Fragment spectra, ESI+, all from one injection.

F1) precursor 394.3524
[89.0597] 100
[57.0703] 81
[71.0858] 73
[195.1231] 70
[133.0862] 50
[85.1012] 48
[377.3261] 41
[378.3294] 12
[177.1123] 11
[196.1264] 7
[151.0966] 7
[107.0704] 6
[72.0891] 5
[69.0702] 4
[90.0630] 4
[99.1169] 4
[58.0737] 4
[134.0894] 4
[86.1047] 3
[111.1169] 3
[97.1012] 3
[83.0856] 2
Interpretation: Likely formula C21H44O5 ([M+NH4]+, ion C21H48NO5+). Likely class: Organooxygen compounds. Confidence 0.99. Observed at 362 s.
Assigned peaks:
- 57.0703: C4H9+
- 69.0702: C5H9+
- 71.0858: C5H11+
- 85.1012: C6H13+
- 99.1169: C7H15+
- 107.0704: C4H11O3+
- 151.0966: C6H15O4+
- 195.1231: C8H19O5+
- 377.3261: C21H45O5+ (NH3 lost)
Chance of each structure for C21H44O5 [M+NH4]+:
- 2-[2-[2-(2-tridecoxyethoxy)ethoxy]ethoxy]ethanol, CCCCCCCCCCCCCOCCOCCOCCOCCO, p=0.30
- 2-[2-[2-[2-(11-methyldodecoxy)ethoxy]ethoxy]ethoxy]ethanol, CC(C)CCCCCCCCCCOCCOCCOCCOCCO, p=0.05
- none of these, p=0.65

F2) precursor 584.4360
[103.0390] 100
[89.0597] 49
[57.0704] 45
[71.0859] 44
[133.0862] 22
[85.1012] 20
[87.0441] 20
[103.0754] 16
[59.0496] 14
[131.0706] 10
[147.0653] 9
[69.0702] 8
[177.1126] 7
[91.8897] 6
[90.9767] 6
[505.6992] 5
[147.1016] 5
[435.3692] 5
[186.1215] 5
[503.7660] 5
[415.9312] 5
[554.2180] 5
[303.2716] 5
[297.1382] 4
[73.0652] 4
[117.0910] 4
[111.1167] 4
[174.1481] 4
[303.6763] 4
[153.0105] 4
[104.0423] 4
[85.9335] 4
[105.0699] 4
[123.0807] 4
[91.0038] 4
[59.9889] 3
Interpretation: Likely formula C29H58O10 ([M+NH4]+, ion C29H62NO10+). Likely class: Carboxylic acids and derivatives. Confidence 0.97. Observed at 363 s.
Assigned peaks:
- 57.0704: C4H9+
- 59.0496: C3H7O+
- 69.0702: C5H9+
- 71.0859: C5H11+
- 73.0652: C4H9O+
- 85.1012: C6H13+
- 87.0441: C4H7O2+
- 89.0597: C4H9O2+
- 103.0390: C4H7O3+
- 103.0754: C5H11O2+
- 111.1167: C8H15+
- 117.0910: C6H13O2+
- 131.0706: C6H11O3+
- 133.0862: C6H13O3+
- 147.0653: C6H11O4+
- 147.1016: C7H15O3+
- 174.1481: C9H20NO2+
- 177.1126: C8H17O4+
- 435.3692: C24H51O6+
Chance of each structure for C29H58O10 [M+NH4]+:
- CCCCCCCCCCCCCOCCOCCOCCOCCOCCOCCOCCOCC(=O)O, p=0.50
- none of these, p=0.50

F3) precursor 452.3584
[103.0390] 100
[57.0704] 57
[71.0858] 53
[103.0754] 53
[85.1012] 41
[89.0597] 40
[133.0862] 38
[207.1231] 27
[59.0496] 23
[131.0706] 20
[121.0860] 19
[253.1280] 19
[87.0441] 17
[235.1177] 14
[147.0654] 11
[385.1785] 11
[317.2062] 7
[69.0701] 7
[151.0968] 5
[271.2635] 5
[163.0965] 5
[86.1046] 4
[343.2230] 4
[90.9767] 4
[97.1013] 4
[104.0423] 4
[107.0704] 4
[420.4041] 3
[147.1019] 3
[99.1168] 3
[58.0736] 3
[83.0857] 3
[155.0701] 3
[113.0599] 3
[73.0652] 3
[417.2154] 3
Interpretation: Likely formula C23H46O7 ([M+NH4]+, ion C23H50NO7+). Likely class: Carboxylic acids and derivatives. Confidence 0.98. Observed at 365 s.
Assigned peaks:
- 57.0704: C4H9+
- 59.0496: C3H7O+
- 69.0701: C5H9+
- 71.0858: C5H11+
- 85.1012: C6H13+
- 87.0441: C4H7O2+
- 89.0597: C4H9O2+
- 103.0390: C4H7O3+
- 103.0754: C5H11O2+
- 121.0860: C5H13O3+
- 131.0706: C6H11O3+
- 133.0862: C6H13O3+
- 147.0654: C6H11O4+
- 151.0968: C6H15O4+
- 163.0965: C7H15O4+
- 207.1231: C9H19O5+
- 235.1177: C10H19O6+
- 253.1280: C10H21O7+
- 271.2635: C17H35O2+
Chance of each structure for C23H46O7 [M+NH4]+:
- CCCCCCCCCCCCCOCCOCCOCCOCCOCC(=O)O, p=0.30
- CCCCCCCCCCCCCOC(=O)COCCOCCOCCOCCO, p=0.18
- none of these, p=0.52

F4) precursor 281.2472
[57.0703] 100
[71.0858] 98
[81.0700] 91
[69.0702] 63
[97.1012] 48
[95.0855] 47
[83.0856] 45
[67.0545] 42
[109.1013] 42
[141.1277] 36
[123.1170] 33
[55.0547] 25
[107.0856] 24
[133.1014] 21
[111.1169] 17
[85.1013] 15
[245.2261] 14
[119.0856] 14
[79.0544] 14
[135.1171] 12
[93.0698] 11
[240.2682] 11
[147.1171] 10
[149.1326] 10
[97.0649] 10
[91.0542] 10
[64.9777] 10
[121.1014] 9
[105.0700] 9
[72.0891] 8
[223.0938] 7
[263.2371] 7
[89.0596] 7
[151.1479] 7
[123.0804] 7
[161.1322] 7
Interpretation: The ion is C18H33O2+. Likely class: Fatty Acyls. Confidence 1.00. Observed at 366 s.
Assigned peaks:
- 55.0547: C4H7+
- 57.0703: C4H9+
- 67.0545: C5H7+
- 69.0702: C5H9+
- 71.0858: C5H11+
- 79.0544: C6H7+
- 81.0700: C6H9+
- 83.0856: C6H11+
- 85.1013: C6H13+
- 91.0542: C7H7+
- 93.0698: C7H9+
- 95.0855: C7H11+
- 97.0649: C6H9O+
- 97.1012: C7H13+
- 105.0700: C8H9+
- 107.0856: C8H11+
- 109.1013: C8H13+
- 111.1169: C8H15+
- 119.0856: C9H11+
- 121.1014: C9H13+
- 123.0804: C8H11O+
- 123.1170: C9H15+
- 133.1014: C10H13+
- 135.1171: C10H15+
- 141.1277: C9H17O+
- 147.1171: C11H15+
- 149.1326: C11H17+
- 151.1479: C11H19+
- 245.2261: C18H29+ (2 H2O lost)
- 263.2371: C18H31O+ (H2O lost)

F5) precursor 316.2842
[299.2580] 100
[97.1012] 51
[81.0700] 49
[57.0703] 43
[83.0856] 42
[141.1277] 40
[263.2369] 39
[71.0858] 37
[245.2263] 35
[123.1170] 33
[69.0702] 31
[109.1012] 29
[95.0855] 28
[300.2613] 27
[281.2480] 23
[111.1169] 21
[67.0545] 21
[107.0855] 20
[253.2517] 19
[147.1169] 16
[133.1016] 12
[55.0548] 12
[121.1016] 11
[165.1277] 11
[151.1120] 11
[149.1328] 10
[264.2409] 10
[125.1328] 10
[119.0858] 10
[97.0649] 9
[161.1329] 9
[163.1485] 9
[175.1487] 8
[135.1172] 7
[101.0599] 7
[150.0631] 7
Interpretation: The ion is C18H38NO3+. Likely class: Fatty Acyls. Confidence 1.00. Observed at 367 s.
Assigned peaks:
- 55.0548: C4H7+
- 57.0703: C4H9+
- 67.0545: C5H7+
- 69.0702: C5H9+
- 71.0858: C5H11+
- 81.0700: C6H9+
- 83.0856: C6H11+
- 95.0855: C7H11+
- 97.0649: C6H9O+
- 97.1012: C7H13+
- 101.0599: C5H9O2+
- 107.0855: C8H11+
- 109.1012: C8H13+
- 111.1169: C8H15+
- 119.0858: C9H11+
- 121.1016: C9H13+
- 123.1170: C9H15+
- 125.1328: C9H17+
- 133.1016: C10H13+
- 135.1172: C10H15+
- 141.1277: C9H17O+
- 147.1169: C11H15+
- 149.1328: C11H17+
- 151.1120: C10H15O+
- 161.1329: C12H17+
- 163.1485: C12H19+
- 165.1277: C11H17O+
- 245.2263: C18H29+ (H9NO3 lost)
- 263.2369: C18H31O+ (2 H2O + NH3 lost)
- 281.2480: C18H33O2+ (H2O + NH3 lost)
- 299.2580: C18H35O3+ (NH3 lost)

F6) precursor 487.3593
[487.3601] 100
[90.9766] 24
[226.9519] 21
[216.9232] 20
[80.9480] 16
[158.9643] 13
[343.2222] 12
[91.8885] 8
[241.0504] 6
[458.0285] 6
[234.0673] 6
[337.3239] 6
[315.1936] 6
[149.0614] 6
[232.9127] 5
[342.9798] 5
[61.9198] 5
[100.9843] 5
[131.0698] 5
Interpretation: No confident match or formula. Observed at 369 s.

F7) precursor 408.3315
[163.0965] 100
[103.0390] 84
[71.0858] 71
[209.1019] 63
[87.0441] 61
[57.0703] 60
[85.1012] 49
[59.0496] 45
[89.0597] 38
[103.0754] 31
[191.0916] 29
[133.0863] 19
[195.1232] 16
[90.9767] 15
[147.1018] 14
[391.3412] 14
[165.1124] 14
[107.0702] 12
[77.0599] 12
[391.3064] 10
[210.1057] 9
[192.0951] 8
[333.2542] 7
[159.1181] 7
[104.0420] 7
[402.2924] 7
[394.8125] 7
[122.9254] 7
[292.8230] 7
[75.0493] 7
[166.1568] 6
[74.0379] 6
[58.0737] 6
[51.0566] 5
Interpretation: Likely formula C21H42O6 ([M+NH4]+, ion C21H46NO6+). Likely class: Carboxylic acids and derivatives. Confidence 0.98. Observed at 370 s.
Assigned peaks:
- 57.0703: C4H9+
- 59.0496: C3H7O+
- 71.0858: C5H11+
- 77.0599: C3H9O2+
- 85.1012: C6H13+
- 87.0441: C4H7O2+
- 103.0390: C4H7O3+
- 103.0754: C5H11O2+
- 107.0702: C4H11O3+
- 147.1018: C7H15O3+
- 163.0965: C7H15O4+
- 165.1124: C7H17O4+
- 191.0916: C8H15O5+
- 195.1232: C8H19O5+
- 209.1019: C8H17O6+
- 391.3064: C21H43O6+ (NH3 lost)
Chance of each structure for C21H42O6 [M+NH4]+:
- 2-[2-[2-(2-tridecoxyethoxy)ethoxy]ethoxy]acetic acid, CCCCCCCCCCCCCOCCOCCOCCOCC(=O)O, p=0.30
- none of these, p=0.70

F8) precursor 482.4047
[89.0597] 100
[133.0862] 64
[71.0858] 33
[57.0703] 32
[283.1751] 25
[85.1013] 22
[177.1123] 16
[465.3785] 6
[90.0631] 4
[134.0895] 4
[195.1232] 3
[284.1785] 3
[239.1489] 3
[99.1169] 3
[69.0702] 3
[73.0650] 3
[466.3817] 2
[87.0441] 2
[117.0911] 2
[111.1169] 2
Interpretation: Likely formula C25H52O7 ([M+NH4]+, ion C25H56NO7+). Likely class: Organooxygen compounds. Confidence 1.00. Observed at 371 s.
Assigned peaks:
- 57.0703: C4H9+
- 71.0858: C5H11+
- 85.1013: C6H13+
- 283.1751: C12H27O7+
- 465.3785: C25H53O7+ (NH3 lost)
Chance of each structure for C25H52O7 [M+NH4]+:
- CCCCCCCCCCCCCOCCOCCOCCOCCOCCOCCO, p=0.30
- CC(C)CCCCCCCCCCOCCOCCOCCOCCOCCOCCO, p=0.11
- none of these, p=0.59

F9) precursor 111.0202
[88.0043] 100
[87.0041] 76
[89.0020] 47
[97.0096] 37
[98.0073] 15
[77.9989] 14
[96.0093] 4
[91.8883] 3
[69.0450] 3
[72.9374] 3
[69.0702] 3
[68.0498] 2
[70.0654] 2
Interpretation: No confident match or formula. Observed at 372 s.

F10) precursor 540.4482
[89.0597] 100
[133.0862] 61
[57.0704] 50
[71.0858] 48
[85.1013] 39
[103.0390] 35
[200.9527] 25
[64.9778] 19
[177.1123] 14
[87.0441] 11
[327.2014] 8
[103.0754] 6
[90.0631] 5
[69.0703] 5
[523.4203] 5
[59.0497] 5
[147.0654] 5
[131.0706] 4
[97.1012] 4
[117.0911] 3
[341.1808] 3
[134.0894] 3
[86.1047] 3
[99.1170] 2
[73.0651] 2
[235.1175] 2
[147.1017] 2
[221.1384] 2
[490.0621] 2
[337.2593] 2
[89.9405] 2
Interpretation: Likely formula C28H58O8 ([M+NH4]+, ion C28H62NO8+). Likely class: Organooxygen compounds. Confidence 0.98. Observed at 373 s.
Assigned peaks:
- 57.0704: C4H9+
- 59.0497: C3H7O+
- 69.0703: C5H9+
- 71.0858: C5H11+
- 85.1013: C6H13+
- 87.0441: C4H7O2+
- 103.0390: C4H7O3+
- 103.0754: C5H11O2+
- 131.0706: C6H11O3+
- 147.0654: C6H11O4+
- 327.2014: C14H31O8+
- 523.4203: C28H59O8+ (NH3 lost)
Chance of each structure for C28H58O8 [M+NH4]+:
- CCCCCCCCCCCCCCOCCOCCOCCOCCOCCOCCOCCO, p=0.48
- none of these, p=0.52

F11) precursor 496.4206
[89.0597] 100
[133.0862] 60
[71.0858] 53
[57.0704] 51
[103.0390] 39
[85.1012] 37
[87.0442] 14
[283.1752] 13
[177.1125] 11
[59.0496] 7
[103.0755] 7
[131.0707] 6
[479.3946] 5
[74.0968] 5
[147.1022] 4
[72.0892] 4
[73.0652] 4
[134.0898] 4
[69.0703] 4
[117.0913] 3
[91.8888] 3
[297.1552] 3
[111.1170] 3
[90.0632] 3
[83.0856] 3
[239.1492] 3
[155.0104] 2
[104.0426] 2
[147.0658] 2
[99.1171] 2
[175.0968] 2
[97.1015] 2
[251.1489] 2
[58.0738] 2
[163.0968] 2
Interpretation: Likely formula C26H54O7 ([M+NH4]+, ion C26H58NO7+). Likely class: Organooxygen compounds. Confidence 0.99. Observed at 374 s.
Assigned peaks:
- 57.0704: C4H9+
- 59.0496: C3H7O+
- 71.0858: C5H11+
- 85.1012: C6H13+
- 87.0442: C4H7O2+
- 103.0390: C4H7O3+
- 103.0755: C5H11O2+
- 131.0707: C6H11O3+
- 147.1022: C7H15O3+
- 283.1752: C12H27O7+
- 479.3946: C26H55O7+ (NH3 lost)
Chance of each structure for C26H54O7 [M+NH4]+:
- 3,6,9,12,15,18-Hexaoxadotriacontan-1-ol, CCCCCCCCCCCCCCOCCOCCOCCOCCOCCOCCO, p=0.48
- none of these, p=0.52

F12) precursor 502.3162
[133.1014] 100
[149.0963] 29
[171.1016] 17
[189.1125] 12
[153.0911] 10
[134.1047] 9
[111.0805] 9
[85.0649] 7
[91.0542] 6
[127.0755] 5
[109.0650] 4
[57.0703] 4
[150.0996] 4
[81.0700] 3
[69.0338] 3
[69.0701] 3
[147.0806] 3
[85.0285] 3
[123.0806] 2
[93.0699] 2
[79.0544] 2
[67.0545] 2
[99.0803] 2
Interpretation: C29H40O6, [M+NH4]+: CCCc1ccc(C2OC(C(O)CO)C3OC(c4ccc(CCC)cc4)OC(CCC)C3O2)cc1 or an isomer (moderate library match). Belongs to Benzenoids / Benzene and substituted derivatives. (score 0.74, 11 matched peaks). Observed at 377 s.
Assigned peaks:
- 79.0544: C6H7+
- 85.0649: C5H9O+
- 91.0542: C7H7+
- 109.0650: C7H9O+
- 133.1014: C10H13+
- 147.0806: C10H11O+
- 149.0963: C10H13O+
- 153.0911: C9H13O2+
- 171.1016: C9H15O3+
- 189.1125: C9H17O4+

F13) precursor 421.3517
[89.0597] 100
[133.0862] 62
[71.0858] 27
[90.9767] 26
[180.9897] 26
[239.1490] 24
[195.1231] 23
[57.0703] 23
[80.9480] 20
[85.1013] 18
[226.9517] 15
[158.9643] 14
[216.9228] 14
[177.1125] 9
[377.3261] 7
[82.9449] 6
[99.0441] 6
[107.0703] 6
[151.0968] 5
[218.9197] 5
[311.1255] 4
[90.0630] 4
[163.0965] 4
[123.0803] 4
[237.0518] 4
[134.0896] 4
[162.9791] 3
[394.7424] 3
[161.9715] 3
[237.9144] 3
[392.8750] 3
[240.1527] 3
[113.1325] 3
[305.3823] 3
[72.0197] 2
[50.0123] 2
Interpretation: Likely formula C23H48O6 ([M+H]+, ion C23H49O6+). Likely class: Organooxygen compounds. Confidence 0.96. Observed at 378 s.
Assigned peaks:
- 57.0703: C4H9+
- 71.0858: C5H11+
- 85.1013: C6H13+
- 99.0441: C5H7O2+
- 107.0703: C4H11O3+
- 151.0968: C6H15O4+
- 195.1231: C8H19O5+
- 239.1490: C10H23O6+
- 377.3261: C21H45O5+ (C2H4O lost)
Chance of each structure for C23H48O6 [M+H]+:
- 2-[2-[2-[2-(2-tridecoxyethoxy)ethoxy]ethoxy]ethoxy]ethanol, CCCCCCCCCCCCCOCCOCCOCCOCCOCCO, p=0.48
- none of these, p=0.52

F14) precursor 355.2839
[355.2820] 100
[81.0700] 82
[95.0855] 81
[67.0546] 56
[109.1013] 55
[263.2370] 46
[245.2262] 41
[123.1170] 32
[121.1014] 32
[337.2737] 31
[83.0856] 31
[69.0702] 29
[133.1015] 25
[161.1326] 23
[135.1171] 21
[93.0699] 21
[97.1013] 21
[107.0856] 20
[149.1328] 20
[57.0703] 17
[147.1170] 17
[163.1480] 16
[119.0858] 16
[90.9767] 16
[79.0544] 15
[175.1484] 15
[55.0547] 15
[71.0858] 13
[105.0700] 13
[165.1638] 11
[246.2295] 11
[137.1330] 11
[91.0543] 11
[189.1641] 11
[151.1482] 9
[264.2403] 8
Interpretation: [M+H]+ of C21H38O4. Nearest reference: MG 18:2; the fit is partial. Class: monoacylglycerol. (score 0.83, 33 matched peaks). Observed at 380 s.
Assigned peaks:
- 79.0544: C6H7+
- 81.0700: C6H9+
- 83.0856: C6H11+
- 91.0543: C7H7+
- 93.0699: C7H9+
- 95.0855: C7H11+
- 97.1013: C7H13+
- 105.0700: C8H9+
- 107.0856: C8H11+
- 109.1013: C8H13+
- 119.0858: C9H11+
- 121.1014: C9H13+
- 123.1170: C9H15+
- 133.1015: C10H13+
- 135.1171: C10H15+
- 137.1330: C10H17+
- 147.1170: C11H15+
- 149.1328: C11H17+
- 151.1482: C11H19+
- 161.1326: C12H17+
- 163.1480: C12H19+
- 165.1638: C12H21+
- 175.1484: C13H19+
- 189.1641: C14H21+
- 245.2262: C18H29+
- 263.2370: C18H31O+ (C3H8O3 lost)
- 337.2737: C21H37O3+ (H2O lost)
- 355.2820: C21H39O4+ precursor

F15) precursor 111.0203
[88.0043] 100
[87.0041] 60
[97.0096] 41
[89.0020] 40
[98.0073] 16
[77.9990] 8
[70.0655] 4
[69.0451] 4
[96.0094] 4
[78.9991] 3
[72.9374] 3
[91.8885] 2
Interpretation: No confident match or formula. Observed at 382 s.

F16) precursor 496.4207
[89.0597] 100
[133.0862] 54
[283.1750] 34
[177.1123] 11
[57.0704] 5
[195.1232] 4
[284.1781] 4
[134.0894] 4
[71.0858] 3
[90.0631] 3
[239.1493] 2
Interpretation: Likely formula C26H54O7 ([M+NH4]+, ion C26H58NO7+). Likely class: Organooxygen compounds. Confidence 0.91. Observed at 395 s.
Assigned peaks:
- 57.0704: C4H9+
- 283.1750: C12H27O7+
Chance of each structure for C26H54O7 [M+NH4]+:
- 3,6,9,12,15,18-Hexaoxadotriacontan-1-ol, CCCCCCCCCCCCCCOCCOCCOCCOCCOCCOCCO, p=0.30
- CCCCCCCCCCCCC(C)OCCOCCOCCOCCOCCOCCO (in silico), p=0.07
- none of these, p=0.63

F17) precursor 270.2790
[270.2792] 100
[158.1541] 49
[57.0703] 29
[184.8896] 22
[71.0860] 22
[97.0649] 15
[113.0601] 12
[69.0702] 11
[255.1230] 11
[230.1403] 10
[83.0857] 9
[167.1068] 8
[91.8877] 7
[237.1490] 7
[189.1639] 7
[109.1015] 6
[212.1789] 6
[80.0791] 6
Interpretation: The ion is C17H36NO+. Confidence 0.92. Observed at 399 s.
Assigned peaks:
- 57.0703: C4H9+
- 69.0702: C5H9+
- 71.0860: C5H11+
- 83.0857: C6H11+
- 97.0649: C6H9O+
- 109.1015: C8H13+
- 158.1541: C9H20NO+
- 270.2792: C17H36NO+ precursor
Chance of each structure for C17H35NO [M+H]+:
- Capsi-amide, CC(=O)NCCCCCCCCCCCCC(C)C, p=0.11
- N,N-bis(6-methylheptyl)formamide, CC(C)CCCCCN(C=O)CCCCCC(C)C, p=0.05
- N-Methyl hexadecanamide, CCCCCCCCCCCCCCCC(=O)NC, p=0.05
- none of these, p=0.79

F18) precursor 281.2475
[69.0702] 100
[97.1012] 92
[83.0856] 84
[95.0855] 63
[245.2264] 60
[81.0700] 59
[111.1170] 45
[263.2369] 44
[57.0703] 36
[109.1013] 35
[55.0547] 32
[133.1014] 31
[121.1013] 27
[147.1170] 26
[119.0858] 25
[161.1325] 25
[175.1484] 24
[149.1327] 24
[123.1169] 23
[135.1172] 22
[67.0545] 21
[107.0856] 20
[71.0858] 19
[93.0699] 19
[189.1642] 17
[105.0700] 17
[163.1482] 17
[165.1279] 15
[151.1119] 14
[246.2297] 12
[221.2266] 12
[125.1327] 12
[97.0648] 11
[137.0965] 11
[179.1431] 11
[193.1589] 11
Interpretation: The ion is C18H33O2+. Likely class: Fatty Acyls. Confidence 1.00. Observed at 399 s.
Assigned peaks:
- 55.0547: C4H7+
- 57.0703: C4H9+
- 67.0545: C5H7+
- 69.0702: C5H9+
- 71.0858: C5H11+
- 81.0700: C6H9+
- 83.0856: C6H11+
- 93.0699: C7H9+
- 95.0855: C7H11+
- 97.0648: C6H9O+
- 97.1012: C7H13+
- 105.0700: C8H9+
- 107.0856: C8H11+
- 109.1013: C8H13+
- 111.1170: C8H15+
- 119.0858: C9H11+
- 121.1013: C9H13+
- 123.1169: C9H15+
- 125.1327: C9H17+
- 133.1014: C10H13+
- 135.1172: C10H15+
- 137.0965: C9H13O+
- 147.1170: C11H15+
- 149.1327: C11H17+
- 151.1119: C10H15O+
- 163.1482: C12H19+
- 165.1279: C11H17O+
- 179.1431: C12H19O+
- 193.1589: C13H21O+ (C5H12O lost)
- 221.2266: C16H29+ (C2H4O2 lost)
- 245.2264: C18H29+ (2 H2O lost)
- 263.2369: C18H31O+ (H2O lost)

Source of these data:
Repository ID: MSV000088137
